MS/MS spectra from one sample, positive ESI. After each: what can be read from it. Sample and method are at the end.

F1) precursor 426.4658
mz=426.468 int=999 precursor / mz=338.379 int=904 C23H48N+ (loss of C5H12O) / mz=356.389 int=665 C23H50NO+ (loss of C5H10) / mz=340.394 int=80 C23H50N+ (loss of C5H10O)
mz=339.386 int=71 / mz=382.441 int=30 / mz=324.363 int=20
-> Composition C28H60NO+; not identified further. Class: Organonitrogen compounds. RT = 68.2 min

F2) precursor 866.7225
mz=521.458 int=999 C33H61O4+ / mz=95.086 int=265 C7H11+ / mz=807.628 int=232 / mz=184.074 int=227
mz=595.473 int=187 C39H63O4+ / mz=146.982 int=184 / mz=621.489 int=173 C41H65O4+ / mz=109.101 int=171 C8H13+
mz=121.101 int=165 C9H13+ / mz=135.117 int=138 C10H15+ / mz=808.551 int=114 / mz=683.652 int=113 C50H83+ (loss of C5H13NO6)
mz=131.086 int=106 C10H11+ / mz=123.117 int=105 C9H15+
-> Lipid: TG 52:7 (C55H92O6, [M+NH4]+). RT = 68.4 min

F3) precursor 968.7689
mz=623.505 int=999 C41H67O4+ / mz=131.086 int=330 C10H11+ / mz=91.054 int=283 C7H7+ / mz=119.086 int=238 C9H11+
mz=95.086 int=236 C7H11+ / mz=117.070 int=221 C9H9+ / mz=145.102 int=209 C11H13+ / mz=105.070 int=201 C8H9+
mz=93.070 int=190 C7H9+ / mz=313.275 int=172 C19H37O3+ / mz=109.101 int=166 C8H13+ / mz=159.117 int=166 C12H15+
mz=133.102 int=163 C10H13+ / mz=129.070 int=141 C10H9+
-> Lipid: TG 60:12 (C63H98O6, [M+NH4]+). Sum composition; the individual chains are not resolved. RT = 69.0 min

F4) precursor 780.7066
mz=535.473 int=999 C34H63O4+ / mz=507.442 int=556 C32H59O4+ / mz=509.457 int=549 C32H61O4+ / mz=521.458 int=458 C33H61O4+
mz=495.442 int=441 C31H59O4+ / mz=563.505 int=301 C36H67O4+ / mz=481.426 int=265 C30H57O4+ / mz=95.086 int=251 C7H11+
mz=523.473 int=210 C33H63O4+ / mz=109.101 int=197 C8H13+ / mz=549.489 int=191 C35H65O4+ / mz=211.206 int=141 C14H27O+
mz=123.117 int=136 C9H15+ / mz=97.101 int=95 C7H13+
-> triacylglycerol; TG 45:1; C48H90O6; [M+NH4]+. RT = 69.1 min

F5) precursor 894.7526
mz=549.489 int=999 C35H65O4+ / mz=184.074 int=335 / mz=95.085 int=328 C7H11+ / mz=550.492 int=262
mz=109.101 int=240 C8H13+ / mz=595.473 int=227 C39H63O4+ / mz=121.101 int=202 C9H13+ / mz=575.505 int=201 C37H67O4+
mz=131.086 int=170 C10H11+ / mz=146.982 int=168 / mz=135.117 int=164 C10H15+ / mz=649.520 int=163 C43H69O4+
mz=91.054 int=140 C7H7+ / mz=123.117 int=136 C9H15+
-> triacylglycerol; TG 54:7; C57H96O6; [M+NH4]+. RT = 69.2 min

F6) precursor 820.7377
mz=521.458 int=999 C33H61O4+ / mz=549.488 int=882 C35H65O4+ / mz=575.504 int=650 C37H67O4+ / mz=95.085 int=180 C7H11+
mz=265.253 int=142 C18H33O+ / mz=237.222 int=131 C16H29O+ / mz=603.535 int=129 C39H71O4+ / mz=547.473 int=127 C35H63O4+
mz=109.101 int=126 C8H13+ / mz=135.117 int=97 C10H15+ / mz=121.101 int=95 C9H13+ / mz=123.117 int=90 C9H15+
mz=211.206 int=84 C14H27O+ / mz=97.101 int=80 C7H13+
-> triacylglycerol; TG 48:2; C51H94O6; [M+NH4]+. Only the total of carbons and double bonds is known. RT = 69.5 min

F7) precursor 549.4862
mz=549.489 int=999 precursor / mz=95.085 int=332 C7H11+ / mz=109.101 int=241 C8H13+ / mz=97.101 int=157 C7H13+
mz=135.117 int=152 C10H15+ / mz=123.117 int=144 C9H15+ / mz=121.101 int=139 C9H13+ / mz=211.206 int=104 C14H27O+
mz=111.117 int=102 C8H15+ / mz=265.253 int=100 C18H33O+ / mz=137.133 int=84 C10H17+ / mz=149.133 int=76 C11H17+
mz=237.222 int=71 C16H29O+ / mz=247.243 int=49 C18H31+
-> Composition C35H65O4+; not identified further. RT = 69.5 min

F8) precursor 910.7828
mz=95.086 int=999 C7H11+ / mz=184.074 int=669 / mz=109.101 int=666 C8H13+ / mz=121.101 int=654 C9H13+
mz=131.086 int=599 C10H11+ / mz=91.054 int=582 C7H7+ / mz=135.117 int=535 C10H15+ / mz=119.086 int=485 C9H11+
mz=105.070 int=482 C8H9+ / mz=93.070 int=479 C7H9+ / mz=145.102 int=410 C11H13+ / mz=563.505 int=407 C36H67O4+
mz=133.102 int=405 C10H13+ / mz=117.070 int=404 C9H9+
-> Level 3: TG 55:6 | C58H100O6 | [M+NH4]+. RT = 70.1 min

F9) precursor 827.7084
mz=827.712 int=999 precursor / mz=549.489 int=138 C35H65O4+ / mz=571.472 int=136 C35H64NaO4+ / mz=523.474 int=116 C33H63O4+
mz=577.520 int=109 C37H69O4+ / mz=599.503 int=101 C37H68NaO4+ / mz=545.456 int=100 / mz=550.493 int=38
mz=572.475 int=37 / mz=578.524 int=32 / mz=600.506 int=31 / mz=184.074 int=30 C9H12O4+•
mz=524.477 int=30 / mz=546.459 int=24
-> C51H96NaO6+; most likely C51H96O6 as [M+Na]+. No structure assigned. Class: Glycerolipids. RT = 70.3 min

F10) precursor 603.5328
mz=603.536 int=999 precursor / mz=95.085 int=373 C7H11+ / mz=265.253 int=331 C18H33O+ / mz=109.101 int=264 C8H13+
mz=135.117 int=261 C10H15+ / mz=121.101 int=252 C9H13+ / mz=97.101 int=204 C7H13+ / mz=247.243 int=153 C18H31+
mz=149.133 int=150 C11H17+ / mz=111.117 int=121 C8H15+ / mz=123.117 int=118 C9H15+ / mz=107.086 int=70 C8H11+
mz=93.070 int=70 C7H9+ / mz=163.148 int=66 C12H19+
-> Composition C39H71O4+; not identified further. Class: Glycerolipids. RT = 70.5 min

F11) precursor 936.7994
mz=591.536 int=999 C38H71O4+ / mz=95.085 int=227 C7H11+ / mz=109.101 int=168 C8H13+ / mz=121.101 int=127 C9H13+
mz=637.520 int=117 C42H69O4+ / mz=649.521 int=112 C43H69O4+ / mz=135.117 int=108 C10H15+ / mz=131.086 int=107 C10H11+
mz=97.101 int=99 C7H13+ / mz=119.086 int=87 C9H11+ / mz=123.117 int=86 C9H15+ / mz=91.054 int=79 C7H7+
mz=145.102 int=78 C11H13+ / mz=93.070 int=75 C7H9+
-> Lipid: TG 57:7 (C60H102O6, [M+NH4]+). RT = 70.7 min

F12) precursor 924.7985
mz=579.536 int=999 C37H71O4+ / mz=577.520 int=701 C37H69O4+ / mz=95.085 int=435 C7H11+ / mz=651.536 int=379 C43H71O4+
mz=109.101 int=329 C8H13+ / mz=623.505 int=276 C41H67O4+ / mz=580.540 int=264 / mz=131.086 int=216 C10H11+
mz=625.520 int=214 C41H69O4+ / mz=123.117 int=181 C9H15+ / mz=578.524 int=181 / mz=121.101 int=179 C9H13+
mz=145.102 int=165 C11H13+ / mz=119.086 int=165 C9H11+
-> Lipid: TG 56:6 (C59H102O6, [M+NH4]+). RT = 70.8 min

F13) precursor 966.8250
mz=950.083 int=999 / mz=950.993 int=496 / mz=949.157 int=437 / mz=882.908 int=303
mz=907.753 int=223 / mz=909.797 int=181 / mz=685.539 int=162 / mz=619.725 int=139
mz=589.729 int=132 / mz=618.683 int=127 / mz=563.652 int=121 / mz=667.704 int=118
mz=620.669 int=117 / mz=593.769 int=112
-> Not annotated. RT = 71.1 min

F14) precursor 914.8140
mz=615.536 int=999 C40H71O4+ / mz=617.552 int=372 C40H73O4+ / mz=601.521 int=358 C39H69O4+ / mz=95.086 int=342 C7H11+
mz=603.536 int=337 C39H71O4+ / mz=109.101 int=270 C8H13+ / mz=121.101 int=232 C9H13+ / mz=641.552 int=226 C42H73O4+
mz=265.253 int=220 C18H33O+ / mz=591.536 int=219 C38H71O4+ / mz=339.290 int=192 C21H39O3+ / mz=135.117 int=184 C10H15+
mz=605.553 int=180 C39H73O4+ / mz=577.520 int=170 C37H69O4+
-> Level 3: TG 55:4 | C58H104O6 | [M+NH4]+. Sum composition; the individual chains are not resolved. RT = 71.1 min

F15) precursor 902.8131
mz=603.536 int=999 C39H71O4+ / mz=604.539 int=669 / mz=265.253 int=207 C18H33O+ / mz=95.085 int=121 C7H11+
mz=135.117 int=92 C10H15+ / mz=121.101 int=90 C9H13+ / mz=109.101 int=84 C8H13+ / mz=247.243 int=73 C18H31+
mz=97.101 int=63 C7H13+ / mz=339.290 int=60 C21H39O3+ / mz=266.257 int=50 / mz=149.133 int=48 C11H17+
mz=123.117 int=41 C9H15+ / mz=111.117 int=33
-> Lipid: TG 54:3 (C57H104O6, [M+NH4]+). RT = 71.1 min

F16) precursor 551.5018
mz=551.504 int=999 precursor / mz=239.238 int=137 C16H31O+ / mz=95.086 int=114 C7H11+ / mz=109.101 int=94 C8H13+
mz=123.117 int=60 C9H15+ / mz=97.101 int=46 C7H13+ / mz=137.133 int=35 C10H17+ / mz=221.227 int=21 C16H29+
mz=111.117 int=21 C8H15+ / mz=151.149 int=16 C11H19+ / mz=125.133 int=16 C9H17+ / mz=211.206 int=15 C14H27O+
mz=495.267 int=14 / mz=165.164 int=11 C12H21+
-> Composition C35H67O4+; not identified further. Class: Glycerolipids. RT = 71.4 min

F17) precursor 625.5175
mz=95.085 int=999 C7H11+ / mz=91.054 int=769 C7H7+ / mz=119.086 int=610 C9H11+ / mz=105.070 int=587 C8H9+
mz=93.070 int=578 C7H9+ / mz=131.086 int=568 C10H11+ / mz=109.101 int=564 C8H13+ / mz=121.101 int=447 C9H13+
mz=133.101 int=409 C10H13+ / mz=117.070 int=406 C9H9+ / mz=107.086 int=359 C8H11+ / mz=145.102 int=319 C11H13+
mz=339.290 int=275 C21H39O3+ / mz=97.101 int=264 C7H13+
-> Composition C41H69O4+; not identified further. Class: Glycerolipids. RT = 71.4 min

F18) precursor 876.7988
mz=577.520 int=999 C37H69O4+ / mz=603.536 int=599 C39H71O4+ / mz=575.505 int=279 C37H67O4+ / mz=579.536 int=193 C37H71O4+
mz=95.085 int=144 C7H11+ / mz=605.552 int=132 C39H73O4+ / mz=265.253 int=130 C18H33O+ / mz=109.101 int=105 C8H13+
mz=313.274 int=90 C19H37O3+ / mz=135.117 int=85 C10H15+ / mz=239.238 int=77 C16H31O+ / mz=121.101 int=72 C9H13+
mz=123.117 int=68 C9H15+ / mz=97.101 int=65 C7H13+
-> triacylglycerol; TG 52:2; C55H102O6; [M+NH4]+. RT = 71.5 min

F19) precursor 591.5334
mz=591.537 int=999 precursor / mz=95.086 int=438 C7H11+ / mz=109.101 int=316 C8H13+ / mz=97.101 int=224 C7H13+
mz=123.117 int=179 C9H15+ / mz=135.117 int=160 C10H15+ / mz=121.101 int=152 C9H13+ / mz=111.117 int=109 C8H15+
mz=265.253 int=99 C18H33O+ / mz=149.133 int=84 C11H17+ / mz=137.133 int=82 C10H17+ / mz=279.269 int=81 C19H35O+
mz=151.149 int=51 C11H19+ / mz=239.238 int=48 C16H31O+
-> Composition C38H71O4+; not identified further. Class: Glycerolipids. RT = 71.6 min

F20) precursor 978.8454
mz=633.583 int=999 C41H77O4+ / mz=95.085 int=262 C7H11+ / mz=109.101 int=180 C8H13+ / mz=131.086 int=123 C10H11+
mz=651.533 int=121 C43H71O4+ / mz=677.550 int=118 C45H73O4+ / mz=97.101 int=114 C7H13+ / mz=105.070 int=103 C8H9+
mz=117.070 int=98 C9H9+ / mz=119.086 int=98 C9H11+ / mz=121.102 int=95 C9H13+ / mz=135.117 int=93 C10H15+
mz=123.117 int=86 C9H15+ / mz=311.237 int=85 C22H31O+
-> Lipid: TG 60:7 (C63H108O6, [M+NH4]+). RT = 71.6 min

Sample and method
Species: Homo sapiens
MS platform: LTQ Orbitrap Velos
Run details: method: lipidomics, positive mode; treatment: MERS-CoV delta4b mutant infection; time: 0 hours; material: Calu-3 2B4 cells
Project: Human Calu-3 cell lipidome response to an icMERS coronavirus
MassIVE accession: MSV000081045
